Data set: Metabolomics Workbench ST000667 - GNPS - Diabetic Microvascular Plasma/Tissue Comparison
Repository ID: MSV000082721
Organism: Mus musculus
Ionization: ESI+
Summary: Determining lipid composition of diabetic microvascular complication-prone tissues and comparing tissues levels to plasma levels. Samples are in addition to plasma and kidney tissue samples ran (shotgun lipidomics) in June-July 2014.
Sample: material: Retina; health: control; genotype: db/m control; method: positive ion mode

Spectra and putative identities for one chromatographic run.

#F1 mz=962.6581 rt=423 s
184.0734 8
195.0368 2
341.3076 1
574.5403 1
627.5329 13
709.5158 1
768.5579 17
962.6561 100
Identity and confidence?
No annotation.

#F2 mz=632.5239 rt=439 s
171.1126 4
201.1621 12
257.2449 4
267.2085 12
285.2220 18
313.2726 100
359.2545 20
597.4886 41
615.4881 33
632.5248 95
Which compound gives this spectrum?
Composition C39H70NO5+; not identified further.
Peaks:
285.2220 C20H29O+
313.2726 C19H37O3+
597.4886 C39H65O4+
632.5248 C39H70NO5+ precursor

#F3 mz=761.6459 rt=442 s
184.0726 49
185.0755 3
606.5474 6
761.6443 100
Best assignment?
Fragments are those of a sphingomyelin. Mass fits SM 38:0;O2, C43H89N2O6P, as [M+H]+.
Peaks:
184.0726 C5H15NO4P+
761.6443 C43H90N2O6P+ precursor

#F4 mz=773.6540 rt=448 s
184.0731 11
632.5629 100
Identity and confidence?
[M+H]+ of SM 39:1;O2, C44H89N2O6P.
Peaks:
184.0731 C5H15NO4P+

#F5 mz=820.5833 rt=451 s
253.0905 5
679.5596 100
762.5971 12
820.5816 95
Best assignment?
Level 3: PE 42:6 | C47H82NO8P | [M+H]+.

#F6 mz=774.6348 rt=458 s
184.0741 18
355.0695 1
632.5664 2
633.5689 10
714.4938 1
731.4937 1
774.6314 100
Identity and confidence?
Lipid: PC O-36:1 (C44H88NO7P, [M+H]+).
Peaks:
184.0741 C5H15NO4P+
774.6314 C44H89NO7P+ precursor

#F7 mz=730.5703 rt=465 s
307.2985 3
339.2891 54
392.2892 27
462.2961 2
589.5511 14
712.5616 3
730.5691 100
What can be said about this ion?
Composition C41H81NO7P+; not identified further.
Peaks:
307.2985 C21H39O+
339.2891 C21H39O3+
462.2961 C23H45NO6P+
712.5616 C41H79NO6P+
730.5691 C41H81NO7P+ precursor

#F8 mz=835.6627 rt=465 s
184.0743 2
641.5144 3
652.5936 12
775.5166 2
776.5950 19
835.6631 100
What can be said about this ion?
[M+Na]+ of SM 42:2;O2, C47H93N2O6P.
Peaks:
776.5950 C44H84NNaO6P+
835.6631 C47H93N2NaO6P+ precursor

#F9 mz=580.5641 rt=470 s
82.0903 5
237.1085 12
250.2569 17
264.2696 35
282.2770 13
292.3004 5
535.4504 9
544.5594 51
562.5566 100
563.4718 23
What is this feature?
Cer 18:1;O2/19:0, C37H73NO3, [M+H]+; ceramide by its class-specific fragments.
Peaks:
264.2696 C18H34N+
292.3004 C20H38N+
562.5566 C37H72NO2+

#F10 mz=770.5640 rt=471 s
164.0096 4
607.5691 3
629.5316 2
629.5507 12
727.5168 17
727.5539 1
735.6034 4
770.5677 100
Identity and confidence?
PE 38:3, C43H80NO8P, [M+H]+; phosphatidylethanolamine by its class-specific fragments. Sum composition; the individual chains are not resolved.
Peaks:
164.0096 C4H7NO4P+
629.5507 C41H73O4+
727.5168 C40H74NO8P+•
770.5677 C43H81NO8P+ precursor

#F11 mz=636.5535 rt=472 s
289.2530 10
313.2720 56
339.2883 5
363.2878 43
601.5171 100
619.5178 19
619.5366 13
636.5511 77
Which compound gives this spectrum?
Level 3: DG 16:0_20:3 | C39H70O5 | [M+NH4]+.
Peaks:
289.2530 C20H33O+
313.2720 C19H37O3+
339.2883 C21H39O3+
363.2878 C23H39O3+
601.5171 C39H69O4+
636.5511 C39H74NO5+ precursor

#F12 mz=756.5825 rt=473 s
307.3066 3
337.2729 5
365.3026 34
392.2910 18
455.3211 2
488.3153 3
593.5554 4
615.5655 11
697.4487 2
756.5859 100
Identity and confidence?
[M+H]+ of PE O-38:3, C43H82NO7P.
Peaks:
337.2729 C21H37O3+
365.3026 C23H41O3+
392.2910 C20H43NO4P+
488.3153 C25H47NO6P+
593.5554 C41H71NO+•
756.5859 C43H83NO7P+ precursor

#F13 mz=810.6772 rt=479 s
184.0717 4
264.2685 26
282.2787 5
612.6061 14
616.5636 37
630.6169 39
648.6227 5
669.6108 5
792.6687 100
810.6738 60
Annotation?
Tentative: HexCer 18:1;O2/24:1 (C48H91NO8, [M+H]+). Compound class: hexosylceramide.
Peaks:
264.2685 C18H34N+
282.2787 C18H36NO+
612.6061 C42H78NO+
630.6169 C42H80NO2+
792.6687 C48H90NO7+
810.6738 C48H92NO8+ precursor

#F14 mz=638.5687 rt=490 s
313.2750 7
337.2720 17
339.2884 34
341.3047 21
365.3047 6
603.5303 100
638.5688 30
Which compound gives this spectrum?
[M+NH4]+ of DG 36:2, C39H72O5 (rule-based lipid annotation).
Peaks:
313.2750 C19H37O3+
337.2720 C21H37O3+
339.2884 C21H39O3+
341.3047 C21H41O3+
365.3047 C23H41O3+
638.5688 C39H76NO5+ precursor

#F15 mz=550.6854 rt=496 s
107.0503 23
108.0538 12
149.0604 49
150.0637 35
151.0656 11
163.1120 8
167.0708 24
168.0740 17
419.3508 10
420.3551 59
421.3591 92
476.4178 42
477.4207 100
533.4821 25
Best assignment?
No confident match or formula.

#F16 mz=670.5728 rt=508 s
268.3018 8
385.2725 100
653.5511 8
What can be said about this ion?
Ion C43H76NO4+, likely [M+NH4]+ of C43H72O4; structure open. Likely class: Glycerolipids.
Peaks:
385.2725 C25H37O3+
653.5511 C43H73O4+

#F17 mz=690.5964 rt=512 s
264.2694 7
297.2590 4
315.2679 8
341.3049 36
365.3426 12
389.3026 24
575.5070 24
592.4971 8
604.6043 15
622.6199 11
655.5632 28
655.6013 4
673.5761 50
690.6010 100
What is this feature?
Composition C43H80NO5+; not identified further. Likely class: Glycerolipids.
Peaks:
264.2694 C18H34N+
297.2590 C22H33+
315.2679 C22H35O+
341.3049 C21H41O3+
365.3426 C24H45O2+
389.3026 C25H41O3+
592.4971 C36H66NO5+
604.6043 C40H78NO2+
655.5632 C43H75O4+
673.5761 C43H77O5+
690.6010 C43H80NO5+ precursor

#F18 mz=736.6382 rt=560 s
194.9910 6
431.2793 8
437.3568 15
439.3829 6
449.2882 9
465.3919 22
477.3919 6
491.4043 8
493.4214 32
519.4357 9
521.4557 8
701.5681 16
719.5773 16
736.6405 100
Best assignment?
Level 3: TG 42:2 | C45H82O6 | [M+NH4]+.
Peaks:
465.3919 C29H53O4+
477.3919 C30H53O4+
521.4557 C33H61O4+
736.6405 C45H86NO6+ precursor

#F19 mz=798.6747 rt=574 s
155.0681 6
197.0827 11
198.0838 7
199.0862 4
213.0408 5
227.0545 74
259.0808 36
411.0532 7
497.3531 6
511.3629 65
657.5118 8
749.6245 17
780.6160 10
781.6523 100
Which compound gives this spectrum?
Unassigned.

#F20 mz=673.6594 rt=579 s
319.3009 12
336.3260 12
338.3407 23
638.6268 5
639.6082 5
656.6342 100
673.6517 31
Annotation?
Level 4: C44H85N2O2+.
Peaks:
319.3009 C22H39O+
336.3260 C22H42NO+
338.3407 C22H44NO+
638.6268 C44H80NO+
656.6342 C44H82NO2+
